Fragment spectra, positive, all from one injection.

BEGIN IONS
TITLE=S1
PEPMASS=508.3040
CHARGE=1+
104.1065 31
133.0644 9 C9H9O+
135.0801 47 C9H11O+
161.0957 8 C11H13O+
184.0728 14 C9H12O4+•
191.1062 100 C12H15O2+
283.1874 8
285.1477 8 C18H21O3+
341.2101 9 C22H29O3+
367.2830 5
395.3101 7
END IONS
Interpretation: Ion formula C31H42NO5+; adduct and structure open. Likely class: Benzene and substituted derivatives. RT 1155 s.

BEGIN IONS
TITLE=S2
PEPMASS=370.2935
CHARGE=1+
106.0858 23
109.1009 6 C8H13+
121.0644 63 C8H9O+
123.1162 8 C9H15+
133.0856 23
135.0799 12 C9H11O+
136.0833 9
139.0752 9 C8H11O2+
149.0595 14 C9H9O2+
149.0957 4 C10H13O+
150.0626 13
163.1100 5
165.0906 83 C10H13O2+
191.1416 5 C13H19O+
209.1169 9
227.1273 100 C12H19O4+
247.1694 5
248.1725 7
309.2758 6
317.2810 8
335.2937 19
352.3200 16
END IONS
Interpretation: Ion formula C21H40NO4+; adduct and structure open. RT 1085 s.

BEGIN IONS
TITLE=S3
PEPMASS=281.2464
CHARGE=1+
95.0850 10 C7H11+
97.1007 6 C7H13+
109.1007 14 C8H13+
113.0592 9 C6H9O2+
121.1007 4 C9H13+
123.1164 12 C9H15+
137.0956 5 C9H13O+
137.1322 11 C10H17+
151.1116 5 C10H15O+
151.1476 9 C11H19+
155.1063 7 C9H15O2+
165.1633 6 C12H21+
179.1428 5 C12H19O+
179.1788 5 C13H23+
183.1377 5 C11H19O2+ (C7H14 lost)
197.1538 4 C12H21O2+ (C6H12 lost)
235.2416 12 C17H31+ (CH2O2 lost)
245.2258 6 C18H29+ (2 H2O lost)
246.2293 7
263.2364 20 C18H31O+ (H2O lost)
264.2398 13
281.2469 100 precursor
END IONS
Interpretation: Ion formula C18H33O2+; adduct and structure open. RT 1086 s.

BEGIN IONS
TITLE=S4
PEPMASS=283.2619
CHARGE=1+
95.0850 5 C7H11+
97.1007 3 C7H13+
107.0851 1 C8H11+
109.1008 6 C8H13+
111.1163 2 C8H15+
121.1008 2 C9H13+
123.1165 4 C9H15+
135.1165 3 C10H15+
137.1321 3 C10H17+
139.1113 1 C9H15O+
141.1268 1 C9H17O+
149.1320 3 C11H17+
151.1477 2 C11H19+
163.1476 2
165.1636 1 C12H21+
177.1638 2
213.1269 2
227.0464 2
241.1582 2
247.2414 5 C18H31+ (2 H2O lost)
265.2520 5 C18H33O+ (H2O lost)
283.2621 100 precursor
END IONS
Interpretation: Ion C18H35O2+, likely [M+H]+ of C18H34O2; structure open. RT 1170 s.

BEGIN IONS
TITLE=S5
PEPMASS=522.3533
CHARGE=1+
104.1064 44 C5H14NO+
184.0727 100 C5H15NO4P+
504.3433 11 C26H51NO6P+ (H2O lost)
522.3538 22 precursor
END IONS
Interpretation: [M+H]+ of LPC 18:1, C26H52NO7P (rule-based lipid annotation). RT 1179 s.

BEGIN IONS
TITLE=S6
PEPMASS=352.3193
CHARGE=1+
95.0849 26 C7H11+
97.1006 6 C7H13+
109.1007 23 C8H13+
121.1007 5 C9H13+
123.1164 17 C9H15+
135.1164 6 C10H15+
137.1320 10 C10H17+
141.1269 7 C9H17O+
142.1585 10 C9H20N+
149.1319 5 C11H17+
151.1477 4 C11H19+
161.1318 6 C12H17+
195.1737 5 C13H23O+
251.1997 4 C16H27O2+
299.2726 5 C22H35+ (2 H2O + NH3 lost)
307.2985 10 C21H39O+ (CH3NO lost)
317.2827 19 C22H37O+ (H2O + NH3 lost)
335.2931 100 C22H39O2+ (NH3 lost)
352.3212 23 precursor
END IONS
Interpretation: Ion formula C22H42NO2+; adduct and structure open. RT 1196 s.

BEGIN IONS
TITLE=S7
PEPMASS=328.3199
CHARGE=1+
140.1071 1 C8H14NO+
267.2676 3 C18H35O+ (C2H7NO lost)
285.2986 1
299.3131 4
300.3161 3
310.3096 7 C20H40NO+ (H2O lost)
328.3200 100 precursor
END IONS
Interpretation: Ion formula C20H42NO2+; adduct and structure open. RT 1098 s.

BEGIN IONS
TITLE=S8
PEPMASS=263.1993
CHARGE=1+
95.0851 1 C7H11+
97.1007 2 C7H13+
109.1008 2 C8H13+
123.1165 5 C9H15+
133.0646 1 C9H9O+
135.0802 10 C9H11O+
147.0803 2 C10H11O+
149.0958 7 C10H13O+
151.0750 8 C9H11O2+
161.0958 5 C11H13O+
163.1114 2 C11H15O+
165.0907 7 C10H13O2+ (C7H14 lost)
175.1114 16 C12H15O+ (C5H12O lost)
177.1268 1 C12H17O+ (C5H10O lost)
179.1064 7 C11H15O2+ (C6H12 lost)
189.1271 4 C13H17O+ (C4H10O lost)
193.1222 1 C12H17O2+ (C5H10 lost)
203.1426 1 C14H19O+ (C3H8O lost)
207.1378 1 C13H19O2+ (C4H8 lost)
245.1897 4 C17H25O+ (H2O lost)
245.2260 3
263.1999 100 precursor
END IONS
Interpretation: Ion formula C17H27O2+; adduct and structure open. RT 1161 s.

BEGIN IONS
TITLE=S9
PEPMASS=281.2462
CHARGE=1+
95.0849 9 C7H11+
97.1006 7 C7H13+
109.1007 11 C8H13+
111.1164 4 C8H15+
113.0593 6 C6H9O2+
123.0800 3 C8H11O+
123.1164 11 C9H15+
135.1166 3 C10H15+
137.0956 4 C9H13O+
137.1321 7 C10H17+
151.1476 7 C11H19+
155.1061 5 C9H15O2+
165.1635 6 C12H21+
179.1429 3 C12H19O+
179.1787 3 C13H23+
183.1373 3 C11H19O2+ (C7H14 lost)
235.2414 9 C17H31+ (CH2O2 lost)
245.2258 6 C18H29+ (2 H2O lost)
246.2292 7
263.2363 21 C18H31O+ (H2O lost)
264.2399 14
281.2470 100 precursor
END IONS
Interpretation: Ion formula C18H33O2+; adduct and structure open. RT 1151 s.

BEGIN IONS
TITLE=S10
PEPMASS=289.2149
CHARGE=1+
106.0859 5
109.1008 4 C8H13+
121.1007 3 C9H13+
135.0800 6 C9H11O+
135.1166 3 C10H15+
137.0958 3 C9H13O+
145.1008 3 C11H13+
149.0593 7 C9H9O2+
149.0957 5 C10H13O+
163.1113 4 C11H15O+
167.1426 5 C11H19O+
177.0907 3 C11H13O2+
187.1113 4 C13H15O+
191.1061 7 C12H15O2+ (C7H14 lost)
205.1223 3 C13H17O2+ (C6H12 lost)
215.1424 4 C15H19O+ (C4H10O lost)
219.1377 3 C14H19O2+ (C5H10 lost)
233.1532 4 C15H21O2+ (C4H8 lost)
243.2102 5 C18H27+ (CH2O2 lost)
271.2050 16 C19H27O+ (H2O lost)
271.2412 3
289.2153 100 precursor
END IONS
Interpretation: Ion formula C19H29O2+; adduct and structure open. RT 1046 s.

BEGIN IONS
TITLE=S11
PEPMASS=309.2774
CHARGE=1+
95.0850 20 C7H11+
97.1006 10 C7H13+
107.0850 6 C8H11+
109.1007 34 C8H13+
111.1163 7 C8H15+
113.0956 4 C7H13O+
121.1006 9 C9H13+
123.1164 26 C9H15+
125.0956 5 C8H13O+
135.0806 4 C9H11O+
135.1164 6 C10H15+
137.0952 5 C9H13O+
137.1323 10 C10H17+
149.1321 8 C11H17+
151.1478 11 C11H19+
163.1476 6 C12H19+
165.1634 10 C12H21+
251.2364 26 C17H31O+ (C3H6O lost)
253.0522 6
267.2675 30 C18H35O+ (C2H2O lost)
291.2638 5
309.2770 100 precursor
END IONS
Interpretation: Ion formula C20H37O2+; adduct and structure open. RT 1163 s.

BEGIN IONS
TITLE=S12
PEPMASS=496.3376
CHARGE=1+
104.1065 47 C5H14NO+
184.0728 100 C5H15NO4P+
478.3280 12 C24H49NO6P+ (H2O lost)
496.3385 27 precursor
END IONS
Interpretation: LPC 16:0, C24H50NO7P, [M+H]+; lysophosphatidylcholine by its class-specific fragments. The spectrum gives chain length, not branching or attachment site. RT 1128 s.

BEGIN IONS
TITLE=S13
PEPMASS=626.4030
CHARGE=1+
133.0645 10 C9H9O+
135.0800 100 C9H11O+
173.0955 25 C12H13O+
191.1063 5 C12H15O2+
210.1844 5 C13H24NO+
253.1426 5 C14H21O4+
255.2308 14 C16H31O2+
285.1474 29 C18H21O3+
309.2044 6 C18H29O4+
341.2101 62 C22H29O3+
END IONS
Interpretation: Ion C37H56NO7+, likely [M+NH4]+ of C37H52O7; structure open. Likely class: Benzene and substituted derivatives. RT 1209 s.

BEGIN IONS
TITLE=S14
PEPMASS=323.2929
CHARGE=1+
95.0850 19 C7H11+
97.1006 10 C7H13+
109.1008 37 C8H13+
111.1163 9 C8H15+
121.1006 11 C9H13+
123.1165 49 C9H15+
135.1163 11 C10H15+
137.0959 7 C9H13O+
137.1321 15 C10H17+
149.1320 12 C11H17+
151.1477 18 C11H19+
163.1476 11 C12H19+
165.1635 12 C12H21+
177.1636 7 C13H21+
191.1788 10 C14H23+
265.2519 18 C18H33O+ (C3H6O lost)
267.1591 7
281.2830 13 C19H37O+ (C2H2O lost)
287.2729 9 C21H35+ (2 H2O lost)
305.2462 18
305.2830 25 C21H37O+ (H2O lost)
323.2909 100 precursor
END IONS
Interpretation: Ion formula C21H39O2+; adduct and structure open. RT 1095 s.

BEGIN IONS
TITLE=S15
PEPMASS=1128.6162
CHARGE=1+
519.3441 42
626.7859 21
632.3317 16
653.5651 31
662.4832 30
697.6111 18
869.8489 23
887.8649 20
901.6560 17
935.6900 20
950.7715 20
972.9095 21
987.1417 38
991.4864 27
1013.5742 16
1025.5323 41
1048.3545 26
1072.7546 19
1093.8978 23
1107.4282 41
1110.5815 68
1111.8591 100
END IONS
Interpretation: No confident match or formula. RT 1181 s.

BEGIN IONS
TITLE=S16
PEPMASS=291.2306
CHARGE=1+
95.0850 2 C7H11+
109.1007 5 C8H13+
121.1008 3 C9H13+
123.1165 2 C9H15+
135.1167 2 C10H15+
147.1165 12 C11H15+
149.1319 2 C11H17+
163.1477 2 C12H19+
167.1426 4 C11H19O+
195.1373 4 C12H19O2+ (C7H12 lost)
199.1475 3
245.2257 13 C18H29+ (CH2O2 lost)
255.2099 11 C19H27+ (2 H2O lost)
273.2207 46 C19H29O+ (H2O lost)
291.2311 100 precursor
END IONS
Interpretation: Ion C19H31O2+, likely [M+H]+ of C19H30O2; structure open. RT 1065 s.

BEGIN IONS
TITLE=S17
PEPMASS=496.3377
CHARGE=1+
104.1065 36 C5H14NO+
184.0728 100 C5H15NO4P+
478.3281 9 C24H49NO6P+ (H2O lost)
496.3388 19 precursor
END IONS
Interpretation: Level 3: LPC 16:0 | C24H50NO7P | [M+H]+. Branching and the place of the chain on the backbone are not determined. RT 1066 s.

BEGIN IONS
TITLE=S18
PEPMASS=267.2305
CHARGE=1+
95.0850 37 C7H11+
97.1007 17 C7H13+
98.9836 12
109.1007 41 C8H13+
111.1164 11 C8H15+
113.0593 21 C6H9O2+
123.0801 9 C8H11O+
123.1164 40 C9H15+
137.0957 9 C9H13O+
137.1322 52 C10H17+
141.0907 13 C8H13O2+
151.1477 27 C11H19+
165.1270 22 C11H17O+
165.1634 17 C12H21+
179.1426 22 C12H19O+ (C5H12O lost)
183.1376 37 C11H19O2+ (C6H12 lost)
193.1581 9 C13H21O+ (C4H10O lost)
197.1534 8 C12H21O2+ (C5H10 lost)
221.2260 15 C16H29+ (CH2O2 lost)
231.2099 15 C17H27+ (2 H2O lost)
249.2209 51 C17H29O+ (H2O lost)
267.2309 100 precursor
END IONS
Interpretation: Ion C17H31O2+, likely [M+H]+ of C17H30O2; structure open. RT 1149 s.
Possible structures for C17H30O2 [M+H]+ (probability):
  4-dodecyl-2-methyl-2H-furan-5-one, CCCCCCCCCCCCC1=CC(C)OC1=O, p=22%
  Capensifuranone, CCCC(C)CC(C)CC(C)C1OC(=O)C(C)=C1C, p=7%
  2-heptyl-4-hexyl-2H-furan-5-one, CCCCCCCC1C=C(CCCCCC)C(=O)O1, p=6%
  other, p=65%

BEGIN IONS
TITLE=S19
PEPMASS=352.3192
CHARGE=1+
95.0850 26 C7H11+
97.1006 6 C7H13+
109.1008 25 C8H13+
121.1008 5 C9H13+
123.1165 18 C9H15+
135.1166 6 C10H15+
137.1322 11 C10H17+
141.1271 7 C9H17O+
142.1587 12 C9H20N+
149.1320 6 C11H17+
151.1477 5 C11H19+
161.1319 6 C12H17+
173.1321 4 C13H17+
195.1739 5 C13H23O+
209.1531 4 C13H21O2+
251.2001 5 C16H27O2+
289.2884 4 C21H37+ (CH5NO2 lost)
299.2727 6 C22H35+ (2 H2O + NH3 lost)
307.2985 10 C21H39O+ (CH3NO lost)
317.2831 20 C22H37O+ (H2O + NH3 lost)
335.2935 100 C22H39O2+ (NH3 lost)
352.3206 19 precursor
END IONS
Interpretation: Ion formula C22H42NO2+; adduct and structure open. RT 1135 s.

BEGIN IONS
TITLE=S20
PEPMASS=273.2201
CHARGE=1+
109.1007 4 C8H13+
119.0853 2 C9H11+
121.1008 1 C9H13+
127.1114 3 C8H15O+
133.1007 2 C10H13+
145.1009 2 C11H13+
147.1165 15 C11H15+
149.1321 2 C11H17+
159.1163 5 C12H15+
167.1426 4 C11H19O+
173.1319 1 C13H17+
185.1319 1 C14H17+ (C5H12O lost)
189.1272 1 C13H17O+ (C6H12 lost)
191.1426 2 C13H19O+ (C6H10 lost)
199.1477 3 C15H19+ (C4H10O lost)
213.1633 1 C16H21+ (C3H8O lost)
215.1792 2 C16H23+ (C3H6O lost)
217.1583 4 C15H21O+ (C4H8 lost)
229.1945 2 C17H25+ (C2H4O lost)
245.2258 3 C18H29+ (CO lost)
255.2101 13 C19H27+ (H2O lost)
273.2206 100 precursor
END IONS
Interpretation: Ion formula C19H29O+; adduct and structure open. RT 1065 s.

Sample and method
Species: Homo sapiens
MS platform: LTQ Orbitrap Velos
Treatment: icMERS-CoV infection
Material: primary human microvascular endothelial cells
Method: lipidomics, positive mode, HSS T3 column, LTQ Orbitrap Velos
Extract: MPLEx chloroform phase (lipids)
Time: 24 h
Data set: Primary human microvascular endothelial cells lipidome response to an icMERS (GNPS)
